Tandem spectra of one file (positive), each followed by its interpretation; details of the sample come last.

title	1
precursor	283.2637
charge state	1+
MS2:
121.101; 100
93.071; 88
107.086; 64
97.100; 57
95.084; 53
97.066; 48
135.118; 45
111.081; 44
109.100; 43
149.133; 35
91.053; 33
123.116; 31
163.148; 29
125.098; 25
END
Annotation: Ion formula C18H35O2+; adduct and structure open. Class: Fatty Acyls. Confidence 1.00. It comes off at 441 s.
Peak assignments: m/z 91.053 C7H7+; m/z 93.071 C7H9+; m/z 95.084 C7H11+; m/z 97.066 C6H9O+; m/z 97.100 C7H13+; m/z 107.086 C8H11+; m/z 109.100 C8H13+; m/z 111.081 C7H11O+; m/z 121.101 C9H13+; m/z 123.116 C9H15+; m/z 135.118 C10H15+; m/z 149.133 C11H17+

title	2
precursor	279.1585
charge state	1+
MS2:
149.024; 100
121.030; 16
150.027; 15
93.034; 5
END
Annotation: Ion C16H23O4+, likely [M+H]+ of C16H22O4; structure open. Class: Benzene and substituted derivatives. Confidence 0.98. It comes off at 340 s.
Peak assignments: m/z 93.034 C6H5O+; m/z 121.030 C7H5O2+; m/z 149.024 C8H5O3+

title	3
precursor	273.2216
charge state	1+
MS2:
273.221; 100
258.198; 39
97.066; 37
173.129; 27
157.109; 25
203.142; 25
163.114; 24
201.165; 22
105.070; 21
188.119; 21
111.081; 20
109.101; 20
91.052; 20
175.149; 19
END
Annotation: Ion formula C19H29O+; adduct and structure open. Confidence 0.98. It comes off at 483 s.
Peak assignments: m/z 97.066 C6H9O+; m/z 105.070 C8H9+; m/z 109.101 C8H13+; m/z 111.081 C7H11O+; m/z 175.149 C13H19+ loss of C6H10O; m/z 201.165 C15H21+ loss of C4H8O; m/z 203.142 C14H19O+ loss of C5H10; m/z 273.221 precursor

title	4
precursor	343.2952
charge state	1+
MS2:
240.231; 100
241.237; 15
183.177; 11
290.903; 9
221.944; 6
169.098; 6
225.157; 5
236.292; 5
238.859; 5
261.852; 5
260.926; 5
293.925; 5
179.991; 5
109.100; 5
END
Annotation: Ion formula C19H39N2O3+; adduct and structure open. Class: Carboxylic acids and derivatives. Confidence 0.98. It comes off at 312 s.
Peak assignments: m/z 109.100 C8H13+; m/z 169.098 C8H13N2O2+; m/z 240.231 C15H30NO+

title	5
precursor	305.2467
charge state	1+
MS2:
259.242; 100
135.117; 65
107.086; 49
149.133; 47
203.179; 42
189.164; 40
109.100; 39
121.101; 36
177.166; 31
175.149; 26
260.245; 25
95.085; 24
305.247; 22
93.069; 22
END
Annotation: Ion formula C20H33O2+; adduct and structure open. Confidence 1.00. It comes off at 501 s.
Peak assignments: m/z 93.069 C7H9+; m/z 95.085 C7H11+; m/z 107.086 C8H11+; m/z 109.100 C8H13+; m/z 121.101 C9H13+; m/z 135.117 C10H15+; m/z 149.133 C11H17+; m/z 175.149 C13H19+; m/z 189.164 C14H21+; m/z 203.179 C15H23+; m/z 259.242 C19H31+ loss of CH2O2; m/z 305.247 precursor

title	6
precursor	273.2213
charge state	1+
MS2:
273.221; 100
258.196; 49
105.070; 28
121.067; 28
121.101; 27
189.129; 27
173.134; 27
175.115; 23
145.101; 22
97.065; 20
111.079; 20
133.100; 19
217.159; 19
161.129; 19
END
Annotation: Ion formula C19H29O+; adduct and structure open. Confidence 0.91. It comes off at 485 s.
Peak assignments: m/z 97.065 C6H9O+; m/z 105.070 C8H9+; m/z 111.079 C7H11O+; m/z 121.101 C9H13+; m/z 133.100 C10H13+; m/z 145.101 C11H13+; m/z 173.134 C13H17+; m/z 217.159 C15H21O+ loss of C4H8; m/z 273.221 precursor

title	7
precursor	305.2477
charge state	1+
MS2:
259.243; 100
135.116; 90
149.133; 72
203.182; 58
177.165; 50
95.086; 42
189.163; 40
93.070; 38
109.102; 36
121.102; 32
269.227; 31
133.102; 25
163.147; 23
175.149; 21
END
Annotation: Ion formula C20H33O2+; adduct and structure open. Confidence 1.00. It comes off at 499 s.
Peak assignments: m/z 93.070 C7H9+; m/z 95.086 C7H11+; m/z 109.102 C8H13+; m/z 121.102 C9H13+; m/z 133.102 C10H13+; m/z 135.116 C10H15+; m/z 149.133 C11H17+; m/z 163.147 C12H19+; m/z 175.149 C13H19+; m/z 177.165 C13H21+; m/z 189.163 C14H21+; m/z 259.243 C19H31+ loss of CH2O2; m/z 269.227 C20H29+ loss of 2 H2O

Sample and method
Mass spectrometer: maXis
Study design: Human breast milk was extracted with different solvents to compare extraction efficiency for untargeted metabolomics. Runs include blanks, dilution tests and solvent screen samples.
Run type: blank
Method: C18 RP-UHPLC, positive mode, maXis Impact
Title: Breast Milk metabolomics - Solvent Screen
Repository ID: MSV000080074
